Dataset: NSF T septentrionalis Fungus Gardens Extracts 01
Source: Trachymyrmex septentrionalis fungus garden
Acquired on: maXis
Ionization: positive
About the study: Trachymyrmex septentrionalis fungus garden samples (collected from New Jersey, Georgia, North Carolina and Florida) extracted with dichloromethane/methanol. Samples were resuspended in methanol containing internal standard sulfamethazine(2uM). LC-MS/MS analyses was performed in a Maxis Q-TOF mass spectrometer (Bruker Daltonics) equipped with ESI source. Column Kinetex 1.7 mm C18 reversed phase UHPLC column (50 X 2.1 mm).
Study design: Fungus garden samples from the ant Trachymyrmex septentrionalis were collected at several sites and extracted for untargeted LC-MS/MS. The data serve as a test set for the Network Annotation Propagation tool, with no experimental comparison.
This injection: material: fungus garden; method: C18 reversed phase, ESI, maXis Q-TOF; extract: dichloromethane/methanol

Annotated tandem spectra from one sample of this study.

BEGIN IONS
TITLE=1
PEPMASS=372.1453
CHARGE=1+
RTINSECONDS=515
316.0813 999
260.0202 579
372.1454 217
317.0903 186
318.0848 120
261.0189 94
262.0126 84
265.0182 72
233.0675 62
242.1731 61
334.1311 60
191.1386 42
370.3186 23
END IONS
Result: Assigned ions: 316.0813 C17H18NOS2+, 260.0202 C13H10NOS2+. C21H26NOS2+; most likely C21H25NOS2 as [M+H]+. No structure assigned. Confidence 0.92.
Possible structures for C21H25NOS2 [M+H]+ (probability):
CC(C)(C)c1cc(Sc2nc3ccccc3s2)cc(C(C)(C)C)c1O (in silico): 19%
CC(C)(C)c1cc(Sc2nc3ccccc3s2)c(O)c(C(C)(C)C)c1 (in silico): 4%
none of these: 77%

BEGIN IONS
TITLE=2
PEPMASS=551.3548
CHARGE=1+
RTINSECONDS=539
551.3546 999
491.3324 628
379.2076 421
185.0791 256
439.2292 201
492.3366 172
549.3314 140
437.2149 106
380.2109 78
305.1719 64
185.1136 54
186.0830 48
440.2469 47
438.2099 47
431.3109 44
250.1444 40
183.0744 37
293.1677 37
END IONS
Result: Assigned ions: 491.3324 C27H48NaO6+, 379.2076 C19H32NaO6+, 185.0791 C7H14NaO4+. C29H52NaO8+; most likely C29H52O8 as [M+Na]+. No structure assigned. Confidence 0.95.

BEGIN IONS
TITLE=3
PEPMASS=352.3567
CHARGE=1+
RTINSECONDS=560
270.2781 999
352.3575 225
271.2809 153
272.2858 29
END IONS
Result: C23H46NO+; most likely C23H45NO as [M+H]+. No structure assigned. Confidence 0.91.
Possible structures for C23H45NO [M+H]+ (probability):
N-cyclohexylheptadecanamide, CCCCCCCCCCCCCCCCC(=O)NC1CCCCC1: 25%
CCCCCCCCCCCCCCCC(=O)N(C)C1CCCCC1 (in silico): 4%
none of these: 71%

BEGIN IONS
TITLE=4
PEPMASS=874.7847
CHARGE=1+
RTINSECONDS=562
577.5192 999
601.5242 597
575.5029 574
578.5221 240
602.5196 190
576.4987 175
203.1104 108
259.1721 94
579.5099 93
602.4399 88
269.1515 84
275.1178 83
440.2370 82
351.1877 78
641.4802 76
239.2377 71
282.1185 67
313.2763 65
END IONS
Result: Peaks explained: 577.5192 C37H69O4+, 576.4987 C36H66NO4+, 575.5029 C37H67O4+, 239.2377 C16H31O+. Ion formula C55H104NO6+; adduct and structure open. Confidence 1.00.

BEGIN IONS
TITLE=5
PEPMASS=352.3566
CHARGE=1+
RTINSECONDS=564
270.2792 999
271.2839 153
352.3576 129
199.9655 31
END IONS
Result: C23H46NO+; most likely C23H45NO as [M+H]+. No structure assigned. Confidence 0.91.
Possible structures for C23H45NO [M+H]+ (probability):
N-cyclohexylheptadecanamide, CCCCCCCCCCCCCCCCC(=O)NC1CCCCC1: 25%
CCCCCCCCCCCCCCCC(=O)N(C)C1CCCCC1 (in silico): 4%
none of these: 71%
